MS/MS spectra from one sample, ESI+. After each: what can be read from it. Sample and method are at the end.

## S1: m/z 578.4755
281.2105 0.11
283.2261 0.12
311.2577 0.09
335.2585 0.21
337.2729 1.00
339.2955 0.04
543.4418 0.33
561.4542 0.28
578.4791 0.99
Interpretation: Lipid: DG 32:4 (C35H60O5, [M+NH4]+). tR 6.2 min.
Fragment ions: 578.4791 precursor; 543.4418 C35H59O4+ (loss of H2O + NH3); 337.2729 C21H37O3+; 335.2585 C21H35O3+; 311.2577 C19H35O3+; 283.2261 C17H31O3+; 281.2105 C17H29O3+

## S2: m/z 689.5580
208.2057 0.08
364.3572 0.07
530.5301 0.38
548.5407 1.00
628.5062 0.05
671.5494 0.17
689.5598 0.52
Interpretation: Ion C38H78N2O6P+, likely [M+H]+ of C38H77N2O6P; structure open. Class: Organic phosphoric acids and derivatives. tR 6.9 min.
Fragment ions: 689.5598 precursor; 671.5494 C38H76N2O5P+ (loss of H2O); 628.5062 C36H71NO5P+ (loss of C2H7NO); 548.5407 C36H70NO2+ (loss of C2H8NO4P); 530.5301 C36H68NO+ (loss of C2H10NO5P); 364.3572 C24H46NO+; 208.2057 C14H26N+

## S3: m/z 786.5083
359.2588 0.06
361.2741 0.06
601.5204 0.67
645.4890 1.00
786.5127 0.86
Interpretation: PE 40:9, C45H72NO8P, [M+H]+; phosphatidylethanolamine by its class-specific fragments. tR 5.6 min.
Fragment ions: 786.5127 precursor; 645.4890 C43H65O4+ (loss of C2H8NO4P); 601.5204 C39H69O4+ (loss of C6H4NO4P); 361.2741 C23H37O3+; 359.2588 C23H35O3+

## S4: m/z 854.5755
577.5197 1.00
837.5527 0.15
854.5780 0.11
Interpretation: Ion C43H85NO13P+, likely [M+NH4]+ of C43H81O13P; structure open. Class: Glycerophospholipids. tR 5.7 min.
Fragment ions: 854.5780 precursor; 837.5527 C43H82O13P+ (loss of NH3); 577.5197 C37H69O4+

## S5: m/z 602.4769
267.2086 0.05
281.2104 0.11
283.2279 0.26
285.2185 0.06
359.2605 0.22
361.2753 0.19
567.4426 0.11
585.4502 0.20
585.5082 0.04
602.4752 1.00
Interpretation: [M+NH4]+ of DG 34:6, C37H60O5 (rule-based lipid annotation). tR 6.2 min.
Fragment ions: 602.4752 precursor; 585.4502 C37H61O5+ (loss of NH3); 567.4426 C37H59O4+ (loss of H2O + NH3); 361.2753 C23H37O3+; 283.2279 C17H31O3+; 281.2104 C17H29O3+; 267.2086 C20H27+

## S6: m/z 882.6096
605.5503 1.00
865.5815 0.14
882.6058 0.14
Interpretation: Ion C45H89NO13P+, likely [M+NH4]+ of C45H85O13P; structure open. tR 6.3 min.
Fragment ions: 882.6058 precursor; 865.5815 C45H86O13P+ (loss of NH3); 605.5503 C39H73O4+

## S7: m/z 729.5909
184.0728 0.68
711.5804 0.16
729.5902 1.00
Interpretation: SM 36:2;O2, C41H81N2O6P, [M+H]+; sphingomyelin by its class-specific fragments. tR 6.6 min.
Fragment ions: 729.5902 precursor; 711.5804 C41H80N2O5P+ (loss of H2O); 184.0728 C5H15NO4P+

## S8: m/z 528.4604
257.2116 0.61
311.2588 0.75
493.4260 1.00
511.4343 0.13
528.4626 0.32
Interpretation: Lipid: DG 12:0_16:1 (C31H58O5, [M+NH4]+). Double-bond positions are not determined. tR 6.2 min.
Fragment ions: 528.4626 precursor; 511.4343 C31H59O5+ (loss of NH3); 493.4260 C31H57O4+ (loss of H2O + NH3); 311.2588 C19H35O3+; 257.2116 C15H29O3+

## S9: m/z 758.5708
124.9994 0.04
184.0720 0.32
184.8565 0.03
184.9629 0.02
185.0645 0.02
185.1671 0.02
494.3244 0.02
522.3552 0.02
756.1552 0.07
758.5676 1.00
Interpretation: PC 34:2, C42H80NO8P, [M+H]+; phosphatidylcholine by its class-specific fragments. tR 6.3 min.
Fragment ions: 758.5676 precursor; 522.3552 C26H53NO7P+; 494.3244 C24H49NO7P+; 184.0720 C5H15NO4P+; 124.9994 C2H6O4P+

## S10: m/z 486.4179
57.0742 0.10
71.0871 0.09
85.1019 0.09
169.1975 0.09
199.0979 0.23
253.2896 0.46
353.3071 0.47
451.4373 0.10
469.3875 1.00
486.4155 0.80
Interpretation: The ion is C28H56NO5+. tR 5.8 min.
Fragment ions: 486.4155 precursor; 469.3875 C28H53O5+ (loss of NH3); 353.3071 C25H39N+•; 253.2896 C18H37+; 85.1019 C6H13+

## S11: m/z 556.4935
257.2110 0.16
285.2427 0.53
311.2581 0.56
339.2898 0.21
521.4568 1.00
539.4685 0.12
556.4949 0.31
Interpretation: Lipid: DG 30:1 (C33H62O5, [M+NH4]+). tR 6.9 min.
Fragment ions: 556.4949 precursor; 539.4685 C33H63O5+ (loss of NH3); 521.4568 C33H61O4+ (loss of H2O + NH3); 339.2898 C21H39O3+; 311.2581 C19H35O3+; 285.2427 C17H33O3+; 257.2110 C15H29O3+

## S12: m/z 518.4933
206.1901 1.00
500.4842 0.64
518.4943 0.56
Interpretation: The ion is C34H64NO2+. Class: Fatty Acyls. tR 6.7 min.
Fragment ions: 518.4943 precursor; 500.4842 C34H62NO+ (loss of H2O); 206.1901 C14H24N+

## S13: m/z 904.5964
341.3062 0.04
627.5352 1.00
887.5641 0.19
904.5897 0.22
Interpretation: Ion C47H87NO13P+, likely [M+NH4]+ of C47H83O13P; structure open. Class: Glycerophospholipids. tR 5.9 min.
Fragment ions: 904.5897 precursor; 887.5641 C47H84O13P+ (loss of NH3); 627.5352 C41H71O4+; 341.3062 C21H41O3+

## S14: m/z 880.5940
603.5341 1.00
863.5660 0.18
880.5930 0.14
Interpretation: Ion C45H87NO13P+, likely [M+NH4]+ of C45H83O13P; structure open. Class: Glycerophospholipids. tR 5.8 min.
Fragment ions: 880.5930 precursor; 863.5660 C45H84O13P+ (loss of NH3); 603.5341 C39H71O4+

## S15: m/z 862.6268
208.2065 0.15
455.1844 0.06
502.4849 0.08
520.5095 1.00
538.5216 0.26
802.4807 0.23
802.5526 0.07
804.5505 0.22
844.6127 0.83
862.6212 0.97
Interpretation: Ion C46H88NO13+, likely [M+H]+ of C46H87NO13; structure open. Class: Sphingolipids. tR 6.0 min.
Fragment ions: 862.6212 precursor; 844.6127 C46H86NO12+ (loss of H2O); 804.5505 C42H78NO13+ (loss of C4H10); 538.5216 C34H68NO3+; 520.5095 C34H66NO2+; 502.4849 C30H64NO4+; 208.2065 C14H26N+

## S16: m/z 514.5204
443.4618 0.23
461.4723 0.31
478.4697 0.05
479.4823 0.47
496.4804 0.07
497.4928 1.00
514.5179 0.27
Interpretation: The ion is best explained as C32H68NO3+. tR 6.0 min.
Fragment ions: 514.5179 precursor; 497.4928 C32H65O3+ (loss of NH3); 479.4823 C32H63O2+ (loss of H2O + NH3); 461.4723 C32H61O+ (loss of 2 H2O + NH3); 443.4618 C32H59+ (loss of H9NO3)

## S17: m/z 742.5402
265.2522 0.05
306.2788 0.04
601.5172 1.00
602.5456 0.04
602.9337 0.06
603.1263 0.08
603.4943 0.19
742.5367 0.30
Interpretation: [M+H]+ of PE 36:3, C41H76NO8P (rule-based lipid annotation). tR 6.6 min.
Fragment ions: 742.5367 precursor; 603.4943 C38H67O5+ (loss of C3H10NO3P); 601.5172 C39H69O4+ (loss of C2H8NO4P); 306.2788 C20H36NO+; 265.2522 C18H33O+

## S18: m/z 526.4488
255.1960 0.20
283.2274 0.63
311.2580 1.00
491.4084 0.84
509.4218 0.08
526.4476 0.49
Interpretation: Level 3: DG 28:2 | C31H56O5 | [M+NH4]+. Only the total of carbons and double bonds is known. tR 5.8 min.
Fragment ions: 526.4476 precursor; 509.4218 C31H57O5+ (loss of NH3); 491.4084 C31H55O4+ (loss of H2O + NH3); 311.2580 C19H35O3+; 283.2274 C17H31O3+; 255.1960 C15H27O3+

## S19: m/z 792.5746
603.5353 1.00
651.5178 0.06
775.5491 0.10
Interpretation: phosphatidylglycerol (or its isomer BMP); PG 36:2; C42H79O10P; [M+NH4]+. tR 6.0 min.
Fragment ions: 775.5491 C42H80O10P+ (loss of NH3); 651.5178 C39H71O7+ (loss of C3H12NO3P); 603.5353 C39H71O4+ (loss of C3H12NO6P)

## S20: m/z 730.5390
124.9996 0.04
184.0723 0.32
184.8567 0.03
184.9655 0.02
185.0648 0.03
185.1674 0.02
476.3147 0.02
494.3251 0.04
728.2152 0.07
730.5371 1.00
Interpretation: [M+H]+ of PC 32:2, C40H76NO8P (rule-based lipid annotation). tR 5.7 min.
Fragment ions: 730.5371 precursor; 494.3251 C24H49NO7P+; 476.3147 C24H47NO6P+; 184.0723 C5H15NO4P+; 124.9996 C2H6O4P+

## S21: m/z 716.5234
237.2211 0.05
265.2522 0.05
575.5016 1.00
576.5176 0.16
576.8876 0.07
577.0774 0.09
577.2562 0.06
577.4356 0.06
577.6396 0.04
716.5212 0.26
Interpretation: phosphatidylethanolamine; PE 34:2; C39H74NO8P; [M+H]+. tR 6.4 min.
Fragment ions: 716.5212 precursor; 575.5016 C37H67O4+ (loss of C2H8NO4P); 265.2522 C18H33O+; 237.2211 C16H29O+

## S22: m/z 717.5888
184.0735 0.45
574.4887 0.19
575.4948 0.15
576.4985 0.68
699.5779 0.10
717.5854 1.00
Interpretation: Level 3: SM 35:1;O2 | C40H81N2O6P | [M+H]+. tR 5.9 min.
Fragment ions: 717.5854 precursor; 699.5779 C40H80N2O5P+ (loss of H2O); 184.0735 C5H15NO4P+

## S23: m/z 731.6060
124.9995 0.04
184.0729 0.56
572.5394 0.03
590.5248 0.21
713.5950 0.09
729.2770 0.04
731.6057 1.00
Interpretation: Fragments are those of a sphingomyelin. Mass fits SM 36:1;O2, C41H83N2O6P, as [M+H]+. tR 6.7 min.
Fragment ions: 731.6057 precursor; 713.5950 C41H82N2O5P+ (loss of H2O); 590.5248 C34H73NO4P+ (loss of C7H11NO2); 572.5394 C38H70NO2+ (loss of C3H14NO4P); 184.0729 C5H15NO4P+; 124.9995 C2H6O4P+

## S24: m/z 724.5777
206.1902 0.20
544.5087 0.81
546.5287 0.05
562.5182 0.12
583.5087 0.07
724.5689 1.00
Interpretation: Ion C42H78NO8+, likely [M+H]+ of C42H77NO8; structure open. tR 6.5 min.
Fragment ions: 724.5689 precursor; 583.5087 C39H67O3+ (loss of C3H11NO5); 562.5182 C36H68NO3+ (loss of C6H10O5); 544.5087 C36H66NO2+ (loss of C6H12O6); 206.1902 C14H24N+

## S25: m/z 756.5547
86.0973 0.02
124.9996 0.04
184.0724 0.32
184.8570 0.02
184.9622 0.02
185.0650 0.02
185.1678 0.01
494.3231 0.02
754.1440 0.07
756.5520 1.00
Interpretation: phosphatidylcholine; PC 34:3; C42H78NO8P; [M+H]+. tR 5.9 min.
Fragment ions: 756.5520 precursor; 494.3231 C24H49NO7P+; 184.0724 C5H15NO4P+; 124.9996 C2H6O4P+; 86.0973 C5H12N+

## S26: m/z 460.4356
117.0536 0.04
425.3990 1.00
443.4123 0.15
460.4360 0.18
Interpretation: Ion C27H58NO4+, likely [M+NH4]+ of C27H54O4; structure open. Class: Glycerolipids. tR 6.6 min.
Fragment ions: 460.4360 precursor; 425.3990 C27H53O3+ (loss of H2O + NH3); 117.0536 C5H9O3+

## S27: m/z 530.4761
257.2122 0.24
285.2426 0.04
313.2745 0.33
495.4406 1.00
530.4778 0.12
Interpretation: Head-group and chain ions give diacylglycerol: DG 12:0_16:0, C31H60O5, [M+NH4]+. Branching and the place of the chain on the backbone are not determined. tR 6.8 min.
Fragment ions: 530.4778 precursor; 495.4406 C31H59O4+ (loss of H2O + NH3); 313.2745 C19H37O3+; 285.2426 C17H33O3+; 257.2122 C15H29O3+

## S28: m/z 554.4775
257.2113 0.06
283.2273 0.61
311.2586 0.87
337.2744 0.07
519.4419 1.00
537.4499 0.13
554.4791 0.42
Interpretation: diacylglycerol; DG 14:1_16:1; C33H60O5; [M+NH4]+. tR 6.4 min.
Fragment ions: 554.4791 precursor; 537.4499 C33H61O5+ (loss of NH3); 519.4419 C33H59O4+ (loss of H2O + NH3); 337.2744 C21H37O3+; 311.2586 C19H35O3+; 283.2273 C17H31O3+; 257.2113 C15H29O3+

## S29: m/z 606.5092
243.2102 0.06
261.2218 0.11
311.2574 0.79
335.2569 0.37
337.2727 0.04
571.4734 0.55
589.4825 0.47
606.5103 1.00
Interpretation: diacylglycerol; DG 16:1_18:3; C37H64O5; [M+NH4]+. tR 6.8 min.
Fragment ions: 606.5103 precursor; 589.4825 C37H65O5+ (loss of NH3); 571.4734 C37H63O4+ (loss of H2O + NH3); 337.2727 C21H37O3+; 335.2569 C21H35O3+; 311.2574 C19H35O3+; 261.2218 C18H29O+; 243.2102 C18H27+

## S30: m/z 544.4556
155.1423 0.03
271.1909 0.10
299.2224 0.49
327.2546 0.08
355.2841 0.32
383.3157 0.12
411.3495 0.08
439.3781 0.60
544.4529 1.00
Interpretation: Ion C31H62NO6+, likely [M+NH4]+ of C31H58O6; structure open. Class: Glycerolipids. tR 6.7 min.
Fragment ions: 544.4529 precursor; 439.3781 C27H51O4+ (loss of C4H11NO2); 411.3495 C28H45NO+•; 383.3157 C23H43O4+ (loss of C8H19NO2); 355.2841 C21H39O4+ (loss of C10H23NO2); 327.2546 C19H35O4+; 299.2224 C17H31O4+; 271.1909 C15H27O4+; 155.1423 C10H19O+

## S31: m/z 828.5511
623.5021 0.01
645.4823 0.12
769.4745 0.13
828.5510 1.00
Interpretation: Ion C46H80NNaO8P+, likely [M+Na]+ of C46H80NO8P; structure open. Class: Glycerophospholipids. tR 6.1 min.
Fragment ions: 828.5510 precursor; 769.4745 C43H71NaO8P+ (loss of C3H9N)

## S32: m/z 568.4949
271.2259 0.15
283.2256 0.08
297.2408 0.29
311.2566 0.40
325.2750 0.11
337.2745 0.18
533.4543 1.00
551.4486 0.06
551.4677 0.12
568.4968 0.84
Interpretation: [M+NH4]+ of DG 31:2, C34H62O5 (rule-based lipid annotation). Only the total of carbons and double bonds is known. tR 6.7 min.
Fragment ions: 568.4968 precursor; 551.4677 C34H63O5+ (loss of NH3); 533.4543 C34H61O4+ (loss of H2O + NH3); 337.2745 C21H37O3+; 325.2750 C20H37O3+; 311.2566 C19H35O3+; 297.2408 C18H33O3+; 283.2256 C17H31O3+; 271.2259 C16H31O3+

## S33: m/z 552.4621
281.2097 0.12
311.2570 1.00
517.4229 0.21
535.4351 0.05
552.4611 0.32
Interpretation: [M+NH4]+ of DG 14:2_16:1, C33H58O5 (rule-based lipid annotation). tR 6.1 min.
Fragment ions: 552.4611 precursor; 535.4351 C33H59O5+ (loss of NH3); 517.4229 C33H57O4+ (loss of H2O + NH3); 311.2570 C19H35O3+; 281.2097 C17H29O3+

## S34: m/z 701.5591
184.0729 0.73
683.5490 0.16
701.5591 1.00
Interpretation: sphingomyelin; SM 34:2;O2; C39H77N2O6P; [M+H]+. tR 5.9 min.
Fragment ions: 701.5591 precursor; 683.5490 C39H76N2O5P+ (loss of H2O); 184.0729 C5H15NO4P+

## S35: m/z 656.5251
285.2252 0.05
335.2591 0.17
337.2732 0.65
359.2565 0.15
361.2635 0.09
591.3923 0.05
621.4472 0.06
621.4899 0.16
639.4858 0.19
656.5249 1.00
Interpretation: The ion is C41H70NO5+. tR 6.9 min.
Fragment ions: 656.5249 precursor; 621.4899 C41H65O4+ (loss of H2O + NH3); 359.2565 C23H35O3+; 337.2732 C21H37O3+; 335.2591 C21H35O3+

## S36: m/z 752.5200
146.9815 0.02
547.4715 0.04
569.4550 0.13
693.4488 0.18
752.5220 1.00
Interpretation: Ion C40H76NNaO8P+, likely [M+Na]+ of C40H76NO8P; structure open. tR 5.7 min.
Fragment ions: 752.5220 precursor; 693.4488 C37H67NaO8P+ (loss of C3H9N); 146.9815 C2H5NaO4P+

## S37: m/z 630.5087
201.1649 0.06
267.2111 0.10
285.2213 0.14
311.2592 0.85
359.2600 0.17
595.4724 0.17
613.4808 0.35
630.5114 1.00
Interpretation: Head-group and chain ions give diacylglycerol: DG 16:1_20:5, C39H64O5, [M+NH4]+. tR 6.7 min.
Fragment ions: 630.5114 precursor; 613.4808 C39H65O5+ (loss of NH3); 595.4724 C39H63O4+ (loss of H2O + NH3); 311.2592 C19H35O3+; 285.2213 C20H29O+; 267.2111 C20H27+

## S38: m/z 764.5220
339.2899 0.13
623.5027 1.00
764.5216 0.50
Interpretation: Level 3: PE 38:6 | C43H74NO8P | [M+H]+. Sum composition; the individual chains are not resolved. tR 6.1 min.
Fragment ions: 764.5216 precursor; 623.5027 C41H67O4+ (loss of C2H8NO4P); 339.2899 C21H39O3+

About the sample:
Sample origin: Aedes albopictus
Study design: Aedes albopictus were reared under short-day (diapause-inducing) or long-day (diapause-averting) photoperiod. Eggs were snap-frozen 11 days after oviposition. The study compares metabolomic and lipidomic profiles of diapausing and non-diapausing eggs.
Material: eggs
Time: 11 days post-oviposition
Treatment: long day photoperiod (16h light:8h dark), non-diapause
Method: QTOF positive mode
Project: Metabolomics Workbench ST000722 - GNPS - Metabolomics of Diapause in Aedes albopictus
